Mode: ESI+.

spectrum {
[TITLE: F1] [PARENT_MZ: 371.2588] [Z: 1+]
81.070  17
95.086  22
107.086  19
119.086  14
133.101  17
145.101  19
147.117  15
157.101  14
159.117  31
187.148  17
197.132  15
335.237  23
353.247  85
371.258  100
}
Formula only (level 4): ion C24H35O3+; adduct uncertain. tR 4.0 min.
Annotated peaks: 371.258 precursor; 353.247 C24H33O2+ (H2O lost); 335.237 C24H31O+ (2 H2O lost); 197.132 C15H17+ (C9H18O3 lost); 187.148 C14H19+ (C10H16O3 lost); 159.117 C12H15+; 157.101 C12H13+; 119.086 C9H11+; 107.086 C8H11+; 95.086 C7H11+; 81.070 C6H9+

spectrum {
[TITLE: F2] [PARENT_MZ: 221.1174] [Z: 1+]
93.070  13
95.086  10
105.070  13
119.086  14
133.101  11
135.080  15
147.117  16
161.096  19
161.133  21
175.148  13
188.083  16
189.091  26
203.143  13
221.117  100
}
Ion formula C13H17O3+; adduct and structure open. (p = 1.00). tR 4.0 min.
Chance of each structure for C13H16O3 [M+H]+: Precocene II, COc1cc2c(cc1OC)OC(C)(C)C=C2: 0.15; something else: 0.85
Annotated peaks: 221.117 precursor; 189.091 C12H13O2+ (CH4O lost); 188.083 C12H12O2+•; 161.096 C11H13O+ (C2H4O2 lost); 135.080 C9H11O+ (C4H6O2 lost); 119.086 C9H11+ (C4H6O3 lost); 105.070 C8H9+ (C5H8O3 lost); 95.086 C7H11+ (C6H6O3 lost); 93.070 C7H9+ (C6H8O3 lost)

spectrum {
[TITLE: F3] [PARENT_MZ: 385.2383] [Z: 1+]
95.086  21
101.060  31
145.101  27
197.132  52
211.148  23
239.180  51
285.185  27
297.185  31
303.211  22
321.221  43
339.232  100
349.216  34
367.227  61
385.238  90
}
Ion formula C24H33O4+; adduct and structure open. (p = 0.99). tR 4.0 min.
Annotated peaks: 385.238 precursor; 367.227 C24H31O3+ (H2O lost); 349.216 C24H29O2+ (2 H2O lost); 339.232 C23H31O2+ (CH2O2 lost); 321.221 C23H29O+ (CH2O2 + H2O lost); 303.211 C23H27+ (CH6O4 lost); 297.185 C20H25O2+ (C4H8O2 lost); 285.185 C19H25O2+ (C5H8O2 lost); 239.180 C18H23+ (C6H10O4 lost); 211.148 C16H19+ (C8H14O4 lost); 197.132 C15H17+ (C9H16O4 lost); 101.060 C5H9O2+; 95.086 C7H11+

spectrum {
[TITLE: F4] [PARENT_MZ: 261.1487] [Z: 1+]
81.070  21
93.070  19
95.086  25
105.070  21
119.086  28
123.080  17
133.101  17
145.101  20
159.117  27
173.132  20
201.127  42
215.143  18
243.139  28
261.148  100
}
Ion formula C16H21O3+; adduct and structure open. (p = 1.00). tR 4.0 min.
Annotated peaks: 261.148 precursor; 243.139 C16H19O2+ (H2O lost); 215.143 C15H19O+ (CH2O2 lost); 201.127 C14H17O+ (C2H4O2 lost); 173.132 C13H17+ (C3H4O3 lost); 159.117 C12H15+ (C4H6O3 lost); 123.080 C8H11O+ (C8H10O2 lost); 119.086 C9H11+ (C7H10O3 lost); 105.070 C8H9+ (C8H12O3 lost); 95.086 C7H11+ (C9H10O3 lost); 93.070 C7H9+ (C9H12O3 lost); 81.070 C6H9+ (C10H12O3 lost)

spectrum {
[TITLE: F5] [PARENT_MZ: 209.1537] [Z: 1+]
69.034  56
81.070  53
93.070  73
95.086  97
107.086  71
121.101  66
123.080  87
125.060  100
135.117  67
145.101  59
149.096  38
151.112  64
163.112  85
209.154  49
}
C13H21O2+; most likely C13H20O2 as [M+H]+. No structure assigned. (p = 0.73). tR 3.9 min.
Chance of each structure for C13H20O2 [M+H]+: CC(=O)C=CC12OC1(C)CCCC2(C)C: 0.11; hydroxy-beta-ionone, CC(=O)C=CC1=C(C)CC(O)CC1(C)C: 0.04; something else: 0.85
Annotated peaks: 209.154 precursor; 163.112 C11H15O+ (C2H6O lost); 151.112 C10H15O+ (C3H6O lost); 149.096 C10H13O+ (C3H8O lost); 125.060 C7H9O2+ (C6H12 lost); 123.080 C8H11O+ (C5H10O lost); 107.086 C8H11+ (C5H10O2 lost); 95.086 C7H11+ (C6H10O2 lost); 93.070 C7H9+ (C6H12O2 lost); 81.070 C6H9+ (C7H12O2 lost); 69.034 C4H5O+ (C9H16O lost)

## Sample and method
Source given for the study: environmental samples
Acquired on: Q Exactive
Method: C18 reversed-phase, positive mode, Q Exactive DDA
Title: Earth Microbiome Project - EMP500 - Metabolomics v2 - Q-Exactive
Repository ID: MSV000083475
